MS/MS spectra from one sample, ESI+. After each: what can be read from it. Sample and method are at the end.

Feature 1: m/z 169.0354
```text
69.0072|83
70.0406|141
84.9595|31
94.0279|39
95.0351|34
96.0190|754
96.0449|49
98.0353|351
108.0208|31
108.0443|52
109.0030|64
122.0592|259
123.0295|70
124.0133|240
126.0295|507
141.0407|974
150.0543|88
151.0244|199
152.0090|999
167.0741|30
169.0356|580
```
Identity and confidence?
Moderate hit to Uric acid, O=c1[nH]c(=O)c2[nH]c(=O)[nH]c2[nH]1; C5H4N4O3 as [M+H]+. The formula is firmer than the structure. (Organoheterocyclic compounds > Imidazopyrimidines). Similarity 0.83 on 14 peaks. Elutes at 22 s.
Assigned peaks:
- 169.0356 C5H5N4O3+ (precursor)
- 151.0244 C5H3N4O2+ loss of H2O
- 141.0407 C4H5N4O2+ loss of CO
- 126.0295 C4H4N3O2+ loss of HNCO
- 124.0133 C4H2N3O2+ loss of CH3NO
- 123.0295 C4H3N4O+ loss of CH2O2
- 109.0030 C4HN2O2+ loss of CH4N2O
- 98.0353 C3H4N3O+ loss of C2HNO2
- 96.0190 C3H2N3O+ loss of C2H3NO2
- 69.0072 C2HN2O+ loss of C3H4N2O2

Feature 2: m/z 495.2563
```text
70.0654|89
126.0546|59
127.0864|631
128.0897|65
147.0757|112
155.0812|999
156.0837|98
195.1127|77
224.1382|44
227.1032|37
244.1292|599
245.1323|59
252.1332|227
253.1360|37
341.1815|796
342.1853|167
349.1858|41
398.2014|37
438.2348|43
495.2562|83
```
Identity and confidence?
C22H35N6O7+; most likely C22H34N6O7 as [M+H]+. No structure assigned. Class: Polypeptides. Confidence 1.00. Elutes at 35 s.
Assigned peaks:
- 495.2562 C22H35N6O7+ (precursor)
- 438.2348 C20H32N5O6+ loss of C2H3NO
- 349.1858 C17H25N4O4+ loss of C5H10N2O3
- 341.1815 C15H25N4O5+ loss of C7H10N2O2
- 252.1332 C12H18N3O3+
- 244.1292 C10H18N3O4+
- 224.1382 C11H18N3O2+
- 195.1127 C10H15N2O2+
- 155.0812 C7H11N2O2+
- 147.0757 C5H11N2O3+
- 127.0864 C6H11N2O+
- 126.0546 C6H8NO2+
- 70.0654 C4H8N+
Ranked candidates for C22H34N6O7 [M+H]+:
- NCC(=O)N1CCCC1C(=O)N1CCCC1C(=O)N1CCCC1C(=O)NC(CCC(N)=O)C(=O)O (in silico) 0.23
- not listed 0.77

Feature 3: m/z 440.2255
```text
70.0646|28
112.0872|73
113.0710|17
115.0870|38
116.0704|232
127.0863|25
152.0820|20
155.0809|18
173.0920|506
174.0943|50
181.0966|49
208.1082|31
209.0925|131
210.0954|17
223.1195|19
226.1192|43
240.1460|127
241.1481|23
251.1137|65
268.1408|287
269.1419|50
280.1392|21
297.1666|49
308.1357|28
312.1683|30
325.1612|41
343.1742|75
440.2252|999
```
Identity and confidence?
C18H30N7O6+; most likely C18H29N7O6 as [M+H]+. No structure assigned. Class: Polypeptides. Confidence 0.98. Elutes at 51 s.
Assigned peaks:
- 440.2252 C18H30N7O6+ (precursor)
- 325.1612 C13H21N6O4+ loss of C5H9NO2
- 297.1666 C12H21N6O3+ loss of C6H9NO3
- 280.1392 C12H18N5O3+ loss of C6H12N2O3
- 251.1137 C11H15N4O3+ loss of C7H15N3O3
- 209.0925 C10H13N2O3+
- 208.1082 C10H14N3O2+
- 181.0966 C9H13N2O2+
- 173.0920 C7H13N2O3+
- 127.0863 C6H11N2O+
- 116.0704 C5H10NO2+
- 115.0870 C5H11N2O+
- 112.0872 C5H10N3+
- 70.0646 C4H8N+
Ranked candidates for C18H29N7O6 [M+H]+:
- N=C(N)NCCCC(NC(=O)C1CCC(=O)N1)C(=O)NCC(=O)N1CCCC1C(=O)O (in silico) 0.21
- not listed 0.79

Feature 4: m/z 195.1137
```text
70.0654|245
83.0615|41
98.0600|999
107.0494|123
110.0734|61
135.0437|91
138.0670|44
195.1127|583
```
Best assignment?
The ion is C10H15N2O2+. Possibly formed in the source. Confidence 1.00. Elutes at 94 s.
Assigned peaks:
- 195.1127 C10H15N2O2+ (precursor)
- 135.0437 C8H7O2+ loss of C2H8N2
- 107.0494 C7H7O+ loss of C3H8N2O
- 98.0600 C5H8NO+ loss of C5H7NO
- 70.0654 C4H8N+ loss of C6H7NO2

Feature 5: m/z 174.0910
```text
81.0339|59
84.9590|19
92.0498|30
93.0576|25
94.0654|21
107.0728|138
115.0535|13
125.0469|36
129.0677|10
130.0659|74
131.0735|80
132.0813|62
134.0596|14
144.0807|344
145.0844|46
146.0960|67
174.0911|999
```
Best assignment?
The ion is C11H12NO+. Confidence 0.99. Elutes at 57 s.
Assigned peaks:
- 174.0911 C11H12NO+ (precursor)
- 146.0960 C10H12N+ loss of CO
- 144.0807 C10H10N+ loss of CH2O
- 132.0813 C9H10N+ loss of C2H2O
- 131.0735 C9H9N+•
- 107.0728 C7H9N+•
- 94.0654 C6H8N+ loss of C5H4O
- 92.0498 C6H6N+ loss of C5H6O
- 81.0339 C5H5O+ loss of C6H7N
Ranked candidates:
- C[n+]1cccc(Cc2ccco2)c1 as [M]+ (in silico) 0.06
- 5-(furan-2-ylmethyl)-2-methylpyridine, Cc1ccc(Cc2ccco2)cn1 as [M+H]+ 0.04
- not listed 0.90

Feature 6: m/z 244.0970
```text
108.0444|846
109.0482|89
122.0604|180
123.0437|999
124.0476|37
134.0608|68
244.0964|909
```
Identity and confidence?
C14H14NO3+; most likely C14H13NO3 as [M+H]+. No structure assigned. Confidence 0.82. Elutes at 69 s.
Assigned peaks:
- 244.0964 C14H14NO3+ (precursor)
- 123.0437 C7H7O2+ loss of C7H7NO
- 122.0604 C7H8NO+ loss of C7H6O2
- 108.0444 C6H6NO+ loss of C8H8O2

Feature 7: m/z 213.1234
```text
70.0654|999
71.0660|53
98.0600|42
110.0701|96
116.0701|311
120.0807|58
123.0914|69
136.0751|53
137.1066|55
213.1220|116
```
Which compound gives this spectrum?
The ion is C10H17N2O3+. Possibly formed in the source. Confidence 1.00. Elutes at 24 s.
Assigned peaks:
- 213.1220 C10H17N2O3+ (precursor)
- 137.1066 C8H13N2+ loss of C2H4O3
- 136.0751 C8H10NO+ loss of C2H7NO2
- 123.0914 C7H11N2+ loss of C3H6O3
- 120.0807 C8H10N+ loss of C2H7NO3
- 116.0701 C5H10NO2+ loss of C5H7NO
- 98.0600 C5H8NO+ loss of C5H9NO2
- 70.0654 C4H8N+ loss of C6H9NO3

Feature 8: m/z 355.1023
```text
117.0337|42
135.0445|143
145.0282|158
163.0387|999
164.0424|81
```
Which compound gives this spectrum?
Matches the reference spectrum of Chlorogenic Acid. Formula C16H18O9, ion [M+H]+, structure O=C(C=Cc1ccc(O)c(O)c1)OC1CC(O)(C(=O)O)CC(O)C1O. Ambiguous: Cryptochlorogenic acid (O=C(C=Cc1ccc(O)c(O)c1)OC1C(O)CC(O)(C(=O)O)CC1O) fits too. Elutes at 69 s.
Assigned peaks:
- 163.0387 C9H7O3+ loss of C7H12O6
- 145.0282 C9H5O2+
- 135.0445 C8H7O2+
- 117.0337 C8H5O+

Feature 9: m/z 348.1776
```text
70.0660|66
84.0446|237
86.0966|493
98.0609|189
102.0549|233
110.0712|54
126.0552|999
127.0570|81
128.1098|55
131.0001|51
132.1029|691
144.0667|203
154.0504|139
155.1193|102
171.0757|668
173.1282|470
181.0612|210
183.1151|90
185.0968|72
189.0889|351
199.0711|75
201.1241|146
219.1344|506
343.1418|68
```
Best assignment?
C14H26N3O7+; most likely C14H25N3O7 as [M+H]+. No structure assigned. Confidence 0.98. Elutes at 103 s.
Assigned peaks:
- 219.1344 C9H19N2O4+ loss of C5H7NO3
- 201.1241 C12H15N3+•
- 199.0711 C8H11N2O4+ loss of C6H15NO3
- 189.0889 C10H11N3O+•
- 181.0612 C8H9N2O3+ loss of C6H17NO4
- 173.1282 C8H17N2O2+ loss of C6H9NO5
- 171.0757 C7H11N2O3+ loss of C7H15NO4
- 154.0504 C7H8NO3+ loss of C7H18N2O4
- 144.0667 C9H8N2+•
- 126.0552 C6H8NO2+
- 110.0712 C5H8N3+
- 102.0549 C4H8NO2+
- 86.0966 C5H12N+
- 84.0446 C4H6NO+
- 70.0660 C4H8N+
Ranked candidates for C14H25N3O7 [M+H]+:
- Glu-Ser-Leu, CC(C)CC(NC(=O)C(CO)NC(=O)C(N)CCC(=O)O)C(=O)O 0.10
- Glu-Ser-Ile, CCC(C)C(NC(=O)C(CO)NC(=O)C(N)CCC(=O)O)C(=O)O 0.04
- not listed 0.86

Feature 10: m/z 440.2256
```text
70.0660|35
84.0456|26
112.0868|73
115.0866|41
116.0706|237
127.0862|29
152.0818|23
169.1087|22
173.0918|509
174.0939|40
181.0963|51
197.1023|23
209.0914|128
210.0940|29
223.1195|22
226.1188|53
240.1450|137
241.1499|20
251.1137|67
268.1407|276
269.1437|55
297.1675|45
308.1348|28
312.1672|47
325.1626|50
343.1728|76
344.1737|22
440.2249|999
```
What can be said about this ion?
C18H30N7O6+; most likely C18H29N7O6 as [M+H]+. No structure assigned. Class: Polypeptides. Confidence 0.98. Elutes at 50 s.
Assigned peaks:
- 440.2249 C18H30N7O6+ (precursor)
- 308.1348 C13H18N5O4+ loss of C5H12N2O2
- 251.1137 C11H15N4O3+ loss of C7H15N3O3
- 226.1188 C10H16N3O3+
- 209.0914 C10H13N2O3+
- 181.0963 C9H13N2O2+
- 173.0918 C7H13N2O3+
- 169.1087 C7H13N4O+
- 152.0818 C7H10N3O+
- 127.0862 C6H11N2O+
- 116.0706 C5H10NO2+
- 115.0866 C5H11N2O+
- 112.0868 C5H10N3+
Ranked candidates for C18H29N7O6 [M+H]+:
- N=C(N)NCCCC(NC(=O)C1CCC(=O)N1)C(=O)NCC(=O)N1CCCC1C(=O)O (in silico) 0.21
- not listed 0.79

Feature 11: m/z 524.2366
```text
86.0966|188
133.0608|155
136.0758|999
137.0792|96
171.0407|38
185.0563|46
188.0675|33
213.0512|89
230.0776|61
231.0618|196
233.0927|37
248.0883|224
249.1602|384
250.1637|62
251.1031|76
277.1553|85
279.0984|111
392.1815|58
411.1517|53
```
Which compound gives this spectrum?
C23H34N5O9+; most likely C23H33N5O9 as [M+H]+. No structure assigned. Class: Polypeptides. Confidence 1.00. Elutes at 92 s.
Assigned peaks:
- 392.1815 C19H26N3O6+ loss of C4H8N2O3
- 279.0984 C13H15N2O5+
- 277.1553 C15H21N2O3+
- 251.1031 C12H15N2O4+
- 249.1602 C14H21N2O2+
- 231.0618 C8H11N2O6+
- 213.0512 C8H9N2O5+
- 185.0563 C7H9N2O4+
- 136.0758 C8H10NO+
- 133.0608 C4H9N2O3+
- 86.0966 C5H12N+

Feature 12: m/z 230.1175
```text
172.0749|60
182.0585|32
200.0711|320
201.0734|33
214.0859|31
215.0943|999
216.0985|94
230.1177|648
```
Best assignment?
C14H16NO2+; most likely C14H15NO2 as [M+H]+. No structure assigned. Confidence 0.98. Elutes at 72 s.
Assigned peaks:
- 230.1177 C14H16NO2+ (precursor)
- 215.0943 C13H13NO2+•
- 200.0711 C12H10NO2+ loss of C2H6
- 172.0749 C11H10NO+ loss of C3H6O

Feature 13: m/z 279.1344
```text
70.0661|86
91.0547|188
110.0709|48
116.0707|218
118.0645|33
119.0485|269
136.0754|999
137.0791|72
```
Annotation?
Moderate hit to tyrosyl-proline, NC(Cc1ccc(O)cc1)C(=O)N1CCCC1C(=O)O; C14H18N2O4 as [M+H]+. The formula is firmer than the structure. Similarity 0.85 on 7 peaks. Elutes at 79 s.
Assigned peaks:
- 136.0754 C8H10NO+ loss of C6H9NO3
- 119.0485 C8H7O+ loss of C6H12N2O3
- 118.0645 C8H8N+ loss of C6H11NO4
- 116.0707 C5H10NO2+ loss of C9H9NO2
- 91.0547 C7H7+ loss of C7H12N2O4

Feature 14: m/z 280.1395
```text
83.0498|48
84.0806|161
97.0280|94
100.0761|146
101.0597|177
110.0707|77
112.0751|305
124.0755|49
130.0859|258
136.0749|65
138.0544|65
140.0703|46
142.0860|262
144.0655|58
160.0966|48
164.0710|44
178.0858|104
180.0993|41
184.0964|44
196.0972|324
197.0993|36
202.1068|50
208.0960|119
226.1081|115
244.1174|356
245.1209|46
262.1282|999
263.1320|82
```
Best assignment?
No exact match. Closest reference: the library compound, CC(CO)NC(C=O)C(O)C(O)C(O)CO ([M+H]+ 238.1285), shifted by +42.0106 (+C2H2O). So [M+H]+ of C11H21NO7. Treat the relationship as a lead only. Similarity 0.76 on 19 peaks. Elutes at 18 s.
Assigned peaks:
- 262.1282 C11H20NO6+ loss of H2O
- 244.1174 C11H18NO5+ loss of 2 H2O
- 226.1081 C11H16NO4+ loss of 3 H2O
- 208.0960 C11H14NO3+ loss of H8O4
- 202.1068 C9H16NO4+ loss of C2H6O3
- 196.0972 C10H14NO3+ loss of CH8O4
- 184.0964 C9H14NO3+ loss of C2H8O4
- 160.0966 C7H14NO3+ loss of C4H8O4
- 144.0655 C6H10NO3+ loss of C5H12O4
- 142.0860 C7H12NO2+ loss of C4H10O5
- 140.0703 C7H10NO2+ loss of C4H12O5
- 130.0859 C6H12NO2+ loss of C5H10O5
- 124.0755 C7H10NO+ loss of C4H12O6
- 112.0751 C6H10NO+ loss of C5H12O6
- 100.0761 C5H10NO+ loss of C6H12O6
- 97.0280 C5H5O2+ loss of C6H17NO5
- 84.0806 C5H10N+ loss of C6H12O7

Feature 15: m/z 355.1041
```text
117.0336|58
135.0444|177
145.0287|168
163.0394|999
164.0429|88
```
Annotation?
[M+H]+ of Chlorogenic Acid (C16H18O9); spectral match. O=C(C=Cc1ccc(O)c(O)c1)OC1CC(O)(C(=O)O)CC(O)C1O The spectrum does not separate it from Cryptochlorogenic acid (O=C(C=Cc1ccc(O)c(O)c1)OC1C(O)CC(O)(C(=O)O)CC1O). Belongs to Organic oxygen compounds / Organooxygen compounds. Elutes at 102 s.
Assigned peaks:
- 163.0394 C9H7O3+ loss of C7H12O6
- 145.0287 C9H5O2+
- 135.0444 C8H7O2+
- 117.0336 C8H5O+

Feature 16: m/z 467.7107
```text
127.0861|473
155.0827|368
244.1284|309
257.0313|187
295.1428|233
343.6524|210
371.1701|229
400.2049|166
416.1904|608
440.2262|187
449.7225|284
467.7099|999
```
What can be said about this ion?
Unknown. Elutes at 129 s.

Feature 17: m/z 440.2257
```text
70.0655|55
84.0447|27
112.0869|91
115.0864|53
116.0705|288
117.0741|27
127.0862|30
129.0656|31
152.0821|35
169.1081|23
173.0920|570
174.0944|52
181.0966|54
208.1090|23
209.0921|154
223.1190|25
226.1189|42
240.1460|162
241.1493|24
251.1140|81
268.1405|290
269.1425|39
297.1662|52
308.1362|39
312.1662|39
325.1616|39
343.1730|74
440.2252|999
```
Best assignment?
C18H30N7O6+; most likely C18H29N7O6 as [M+H]+. No structure assigned. Class: Polypeptides. Confidence 0.98. Elutes at 54 s.
Assigned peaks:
- 440.2252 C18H30N7O6+ (precursor)
- 312.1662 C13H22N5O4+ loss of C5H8N2O2
- 297.1662 C12H21N6O3+ loss of C6H9NO3
- 268.1405 C11H18N5O3+ loss of C7H12N2O3
- 251.1140 C11H15N4O3+ loss of C7H15N3O3
- 226.1189 C10H16N3O3+
- 223.1190 C10H15N4O2+
- 209.0921 C10H13N2O3+
- 181.0966 C9H13N2O2+
- 173.0920 C7H13N2O3+
- 152.0821 C7H10N3O+
- 129.0656 C5H9N2O2+
- 127.0862 C6H11N2O+
- 116.0705 C5H10NO2+
- 115.0864 C5H11N2O+
- 112.0869 C5H10N3+
- 84.0447 C4H6NO+
- 70.0655 C4H8N+
Ranked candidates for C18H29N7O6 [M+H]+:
- N=C(N)NCCCC(NC(=O)C1CCC(=O)N1)C(=O)NCC(=O)N1CCCC1C(=O)O (in silico) 0.21
- not listed 0.79

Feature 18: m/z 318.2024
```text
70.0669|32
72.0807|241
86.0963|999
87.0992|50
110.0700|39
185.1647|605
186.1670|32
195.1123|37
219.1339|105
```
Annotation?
C14H28N3O5+; most likely C14H27N3O5 as [M+H]+. No structure assigned. Class: Polypeptides. Confidence 0.96. Elutes at 48 s.
Assigned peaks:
- 219.1339 C9H19N2O4+ loss of C5H9NO
- 185.1647 C10H21N2O+ loss of C4H7NO4
- 86.0963 C5H12N+
- 72.0807 C4H10N+
Ranked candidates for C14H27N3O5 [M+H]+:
- Val-Ile-Ser, CCC(C)C(NC(=O)C(N)C(C)C)C(=O)NC(CO)C(=O)O 0.13
- Val-Leu-Ser, CC(C)CC(NC(=O)C(N)C(C)C)C(=O)NC(CO)C(=O)O 0.06
- Ile-Val-Ser, CCC(C)C(N)C(=O)NC(C(=O)NC(CO)C(=O)O)C(C)C 0.06
- Leu-Val-Ser, CC(C)CC(N)C(=O)NC(C(=O)NC(CO)C(=O)O)C(C)C 0.03
- not listed 0.72

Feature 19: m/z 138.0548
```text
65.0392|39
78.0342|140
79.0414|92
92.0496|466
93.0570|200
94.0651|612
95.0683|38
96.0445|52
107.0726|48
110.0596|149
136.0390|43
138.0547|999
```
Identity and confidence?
The ion is C7H8NO2+. Confidence 1.00. Elutes at 17 s.
Assigned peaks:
- 138.0547 C7H8NO2+ (precursor)
- 110.0596 C6H8NO+ loss of CO
- 96.0445 C5H6NO+ loss of C2H2O
- 94.0651 C6H8N+ loss of CO2
- 93.0570 C6H7N+•
- 92.0496 C6H6N+ loss of CH2O2
- 79.0414 C5H5N+•
- 78.0342 C5H4N+ loss of C2H4O2
- 65.0392 C5H5+ loss of C2H3NO2

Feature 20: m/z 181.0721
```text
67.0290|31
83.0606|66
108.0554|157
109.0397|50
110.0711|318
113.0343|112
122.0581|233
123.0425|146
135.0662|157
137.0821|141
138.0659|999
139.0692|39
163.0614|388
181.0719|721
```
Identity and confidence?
Neutral formula C7H8N4O2 ([M+H]+); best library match Theobromine, SMILES [nH]1c(=O)c2c(ncn2C)n(C)c1=O. Compound class: Organoheterocyclic compounds > Imidazopyrimidines. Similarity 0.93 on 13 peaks. Elutes at 73 s.
Assigned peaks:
- 181.0719 C7H9N4O2+ (precursor)
- 163.0614 C7H7N4O+ loss of H2O
- 138.0659 C6H8N3O+ loss of HNCO
- 137.0821 C6H9N4+ loss of CO2
- 135.0662 C6H7N4+ loss of CH2O2
- 123.0425 C5H5N3O+•
- 122.0581 C5H6N4+•
- 113.0343 C4H5N2O2+ loss of C3H4N2
- 110.0711 C5H8N3+ loss of C2HNO2
- 109.0397 C5H5N2O+ loss of C2H4N2O
- 108.0554 C5H6N3+ loss of C2H3NO2
- 83.0606 C4H7N2+ loss of C3H2N2O2
- 67.0290 C3H3N2+ loss of C4H6N2O2

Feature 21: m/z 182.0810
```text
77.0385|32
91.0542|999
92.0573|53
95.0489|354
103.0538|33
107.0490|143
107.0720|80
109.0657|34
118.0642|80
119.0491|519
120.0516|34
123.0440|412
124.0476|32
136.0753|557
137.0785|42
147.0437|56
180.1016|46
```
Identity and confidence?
[M+H]+ of Tyrosine (C9H11NO3); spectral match. NC(Cc1ccc(O)cc1)C(=O)O Isomers are not excluded. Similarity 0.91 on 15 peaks. Elutes at 25 s.
Assigned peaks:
- 147.0437 C9H7O2+ loss of H2O + NH3
- 136.0753 C8H10NO+ tyrosine immonium
- 123.0440 C7H7O2+ loss of C2H5NO
- 119.0491 C8H7O+ loss of CH5NO2
- 118.0642 C8H8N+ loss of CH2O2 + H2O
- 107.0490 C7H7O+ hydroxybenzyl
- 103.0538 C8H7+ loss of CH5NO3
- 95.0489 C6H7O+ loss of C3H5NO2
- 91.0542 C7H7+ benzyl/tropylium
- 77.0385 C6H5+ phenyl

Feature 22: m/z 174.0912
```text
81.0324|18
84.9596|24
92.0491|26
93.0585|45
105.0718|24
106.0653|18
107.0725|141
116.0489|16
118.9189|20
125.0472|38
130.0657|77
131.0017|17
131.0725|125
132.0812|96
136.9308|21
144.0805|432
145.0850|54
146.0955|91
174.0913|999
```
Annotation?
The ion is C11H12NO+. Confidence 0.99. Elutes at 60 s.
Assigned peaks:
- 174.0913 C11H12NO+ (precursor)
- 146.0955 C10H12N+ loss of CO
- 144.0805 C10H10N+ loss of CH2O
- 132.0812 C9H10N+ loss of C2H2O
- 131.0725 C9H9N+•
- 130.0657 C9H8N+ loss of C2H4O
- 107.0725 C7H9N+•
- 106.0653 C7H8N+ loss of C4H4O
- 92.0491 C6H6N+ loss of C5H6O
- 81.0324 C5H5O+ loss of C6H7N
Ranked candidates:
- C[n+]1cccc(Cc2ccco2)c1 as [M]+ (in silico) 0.06
- 5-(furan-2-ylmethyl)-2-methylpyridine, Cc1ccc(Cc2ccco2)cn1 as [M+H]+ 0.04
- not listed 0.90

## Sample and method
Source: Homo sapiens
Acquired on: maXis
Preparation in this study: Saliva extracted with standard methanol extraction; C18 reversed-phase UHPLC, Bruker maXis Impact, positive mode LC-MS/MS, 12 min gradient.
Sample: material: saliva; time: time point 3; extract: methanol
Dataset: SEED - Saliva Metabolomics
